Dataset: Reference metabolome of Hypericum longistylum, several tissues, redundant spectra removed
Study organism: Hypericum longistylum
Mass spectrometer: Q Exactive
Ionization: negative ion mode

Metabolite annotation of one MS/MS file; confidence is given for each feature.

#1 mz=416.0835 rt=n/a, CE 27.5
61.9883:12 85.0296:5[C4H5O2-] 191.0563:100[C7H11O6-] 192.0600:5 353.0877:10
Interpretation: Ion formula probably C16H18NO12-.

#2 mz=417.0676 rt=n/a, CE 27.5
69.0347:5[C4H5O-] 97.0297:5[C5H5O2-] 123.0091:8 124.0169:24[C6H4O3-•] 125.0247:100[C6H5O3-] 126.0281:3 149.9961:44 168.0067:98[C7H4O5-•] 169.0141:11[C7H5O5-] 191.0566:11[C7H11O6-] 192.0596:7 313.0564:6[C13H13O9-] 331.0671:75[C13H15O10- loss of C3H2O3] 332.0701:7 355.0653:5 373.0777:83[C15H17O11- loss of CO2] 374.0819:8 417.0666:3[C16H17O13- (precursor)]
Interpretation: Ion C16H17O13-, likely [M-H]- of C16H18O13; structure open.

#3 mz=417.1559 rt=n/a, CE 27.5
57.0345:11[C3H5O-] 59.0138:15[C2H3O2-] 61.9883:38 83.0139:17[C4H3O2-] 97.0296:7[C5H5O2-] 109.0297:14[C6H5O2-] 125.0247:77[C6H5O3-] 137.0247:100[C7H5O3-] 146.0376:12[C9H6O2-•] 150.0326:17[C8H6O3-•] 151.0037:8 151.0405:7[C8H7O3-] 164.0117:23 165.0195:45[C8H5O4-] 166.0273:18[C8H6O4-•] 167.0352:16[C8H7O4-] 173.0609:10[C11H9O2-] 174.0325:9 175.0404:9[C10H7O3-] 175.0766:22[C11H11O2-] 176.0482:23[C10H8O3-•] 177.0193:8[C9H5O4-] 179.0352:46[C9H7O4-] 181.0508:24[C9H9O4-] 187.0767:12[C12H11O2-] 200.0477:7 203.0716:19[C12H11O3-] 205.0869:17[C12H13O3-] 217.0871:9[C13H13O3-] 229.0871:14[C14H13O3-] 247.0976:14[C14H15O4-] 323.1290:15[C20H19O4- loss of C2H6O4] 367.1185:34[C21H19O6- loss of CH6O2] 385.1293:38[C21H21O7- loss of CH4O] 399.1449:19[C22H23O7- loss of H2O] 417.1559:58[C22H25O8- (precursor)]
Interpretation: Composition C22H25O8-; not identified further.

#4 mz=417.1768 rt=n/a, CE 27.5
57.0346:4[C3H5O-] 59.0138:100[C2H3O2-] 61.9883:18 71.0138:61[C3H3O2-] 72.9933:4[C2HO3-] 73.0295:17[C3H5O2-] 75.0088:3 83.0139:8[C4H3O2-] 85.0296:26[C4H5O2-] 89.0244:7[C3H5O3-] 95.0141:4[C5H3O2-] 96.9602:18 99.0089:8[C4H3O3-] 101.0246:39[C4H5O3-] 111.0816:3 113.0247:23[C5H5O3-] 121.0295:4[C7H5O2-] 125.0244:5[C6H5O3-] 139.0768:39[C8H11O2-] 143.0351:4 159.0302:8[C6H7O5-] 161.0457:85[C6H9O5-] 162.0497:4 191.0562:18[C7H11O6-] 192.0596:6 195.0664:5[C10H11O4-] 195.1028:9[C11H15O3-] 357.1557:32[C17H25O8- loss of C2H4O2] 358.1595:3 417.1766:7[C19H29O10- (precursor)]
Interpretation: Composition C19H29O10-; not identified further.

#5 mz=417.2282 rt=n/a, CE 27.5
57.0345:3 99.0817:3 101.0610:4[C5H9O2-] 125.0609:4[C7H9O2-] 151.0403:9[C8H7O3-] 166.0273:3 177.0200:2 179.0352:4[C9H7O4-] 180.0432:3 191.0349:5[C10H7O4-] 193.0510:3 207.0665:9[C11H11O4-] 209.0458:4[C10H9O5-] 222.0896:6 235.0976:77[C13H15O4-] 236.1009:7 249.1132:7[C14H17O4-] 330.1479:3 348.1579:5 373.2386:12[C23H33O4- loss of CO2] 417.2279:100[C24H33O6- (precursor)]
Interpretation: Ion C24H33O6-, likely [M-H]- of C24H34O6; structure open.

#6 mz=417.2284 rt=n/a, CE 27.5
57.0345:8[C3H5O-] 71.0503:12[C4H7O-] 87.0452:4[C4H7O2-] 99.0817:27[C6H11O-] 101.0610:25[C5H9O2-] 125.0974:4 165.0923:5[C10H13O2-] 191.1080:3 233.1547:5[C15H21O2-] 261.1499:4 271.1706:6[C18H23O2-] 273.1498:4 289.1811:7[C18H25O3-] 355.2283:9[C23H31O3- loss of CH2O3] 373.2385:100[C23H33O4- loss of CO2] 374.2420:16 417.2253:14[C24H33O6- (precursor)]
Interpretation: Ion C24H33O6-, likely [M-H]- of C24H34O6; structure open.

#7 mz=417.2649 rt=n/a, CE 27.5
85.0660:14[C5H9O-] 87.0452:33[C4H7O2-] 111.0453:35[C6H7O2-] 141.0922:11[C8H13O2-] 151.0766:5[C9H11O2-] 167.0716:4 179.1079:3 229.1598:6[C16H21O-] 247.1701:27[C16H23O2-] 259.1333:8[C16H19O3-] 273.1488:4 287.1290:5[C17H19O4-] 305.2121:100[C19H29O3-] 306.2157:13 315.2334:4[C21H31O2-] 329.2119:4[C21H29O3- loss of C4H8O2] 330.1833:11[C20H26O4-•] 373.2751:21[C24H37O3- loss of CO2] 374.2794:3 399.2544:32[C25H35O4- loss of H2O] 400.2569:5 417.2691:30[C25H37O5- (precursor)]
Interpretation: Ion C25H37O5-, likely [M-H]- of C25H38O5; structure open.

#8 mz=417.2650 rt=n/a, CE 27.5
57.0345:4[C3H5O-] 68.9982:1[C3HO2-] 71.0503:8[C4H7O-] 85.0660:20[C5H9O-] 87.0453:6[C4H7O2-] 111.0453:5[C6H7O2-] 123.0453:1 123.0818:2[C8H11O-] 127.0768:2[C7H11O2-] 137.0975:1 139.0768:2[C8H11O2-] 139.1130:3[C9H15O-] 141.0925:2[C8H13O2-] 179.0715:2[C10H11O3-] 193.0869:5[C11H13O3-] 195.1025:2[C11H15O3-] 207.1032:3[C12H15O3-] 207.1392:6[C13H19O2-] 209.1547:34[C13H21O2-] 210.1581:3 235.0977:2[C13H15O4-] 291.1602:2[C17H23O4-] 305.1756:2[C18H25O4-] 333.1710:2[C19H25O5- loss of C6H12] 347.2233:3[C21H31O4- loss of C4H6O] 357.2453:1 399.2562:2[C25H35O4- loss of H2O] 417.2652:100[C25H37O5- (precursor)]
Interpretation: Ion C25H37O5-, likely [M-H]- of C25H38O5; structure open.

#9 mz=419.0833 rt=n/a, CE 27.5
59.0138:9[C2H3O2-] 60.9931:14[CHO3-] 71.0138:5[C3H3O2-] 72.9932:10[C2HO3-] 75.0088:15[C2H3O3-] 88.9881:100[C2HO4-] 89.0247:3 167.0353:3 181.0873:5[C10H13O3-] 213.1133:14 239.0923:5[C12H15O5-] 257.1030:45[C12H17O6-]
Interpretation: Ion formula probably C16H19O13-.

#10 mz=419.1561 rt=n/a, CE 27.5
59.0138:23[C2H3O2-] 71.0138:9[C3H3O2-] 72.9931:24[C2HO3-] 75.0088:28[C2H3O3-] 88.9882:8[C2HO4-] 89.0246:7[C3H5O3-] 101.0242:4 113.0247:3 121.0665:3 137.0975:4[C9H13O-] 181.0872:8[C10H13O3-] 213.1133:41[C11H17O4-] 239.0927:11[C12H15O5-] 257.1030:100[C12H17O6-] 258.1061:7 419.1553:27[C18H27O11- (precursor)]
Interpretation: Ion C18H27O11-, likely [M-H]- of C18H28O11; structure open.

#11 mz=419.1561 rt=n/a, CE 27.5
57.0346:4 59.0138:57[C2H3O2-] 61.9883:6 71.0139:20[C3H3O2-] 72.9931:21[C2HO3-] 75.0088:37[C2H3O3-] 83.0503:4[C5H7O-] 85.0296:6[C4H5O2-] 89.0246:14[C3H5O3-] 101.0246:12[C4H5O3-] 109.0296:4 113.0245:7[C5H5O3-] 119.0351:4 123.0454:4 135.0815:3 137.0974:4 161.0454:5[C6H9O5-] 181.0872:11[C10H13O3-] 213.1135:30[C11H17O4-] 239.0927:10[C12H15O5-] 257.1032:100[C12H17O6-] 258.1067:9 299.1097:4 359.1715:9 401.1251:6 419.1525:23[C18H27O11- (precursor)]
Interpretation: Composition C18H27O11-; not identified further.

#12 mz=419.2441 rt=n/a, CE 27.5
59.0139:2[C2H3O2-] 61.9884:1 79.0554:2[C6H7-] 109.0299:1[C6H5O2-] 111.0455:2[C6H7O2-] 124.0166:2 133.0663:1[C9H9O-] 135.0818:4[C9H11O-] 137.0247:17[C7H5O3-] 138.0286:1 163.0770:1[C10H11O2-] 167.1082:1 177.0928:1[C11H13O2-] 193.1238:1[C12H17O2-] 205.0866:1[C12H13O3-] 213.1137:1[C11H17O4-] 219.1029:1[C13H15O3-] 221.0819:3[C12H13O4-] 222.0897:1 233.0829:1[C13H13O4-] 270.1635:1 271.1699:1[C18H23O2-] 276.1367:24[C16H20O4-•] 277.1398:3 311.2030:1[C21H27O2-] 313.1828:1 315.1613:1[C19H23O4-] 343.2274:2[C22H31O3- loss of C2H4O3] 345.2079:11[C21H29O4- loss of C3H6O2] 345.2454:5[C22H33O3- loss of C2H2O3] 346.2122:1 387.2177:3[C23H31O5- loss of CH4O] 389.1944:6 389.2339:1[C23H33O5- loss of CH2O] 390.2003:1 419.2459:100[C24H35O6- (precursor)]
Interpretation: Composition C24H35O6-; not identified further.
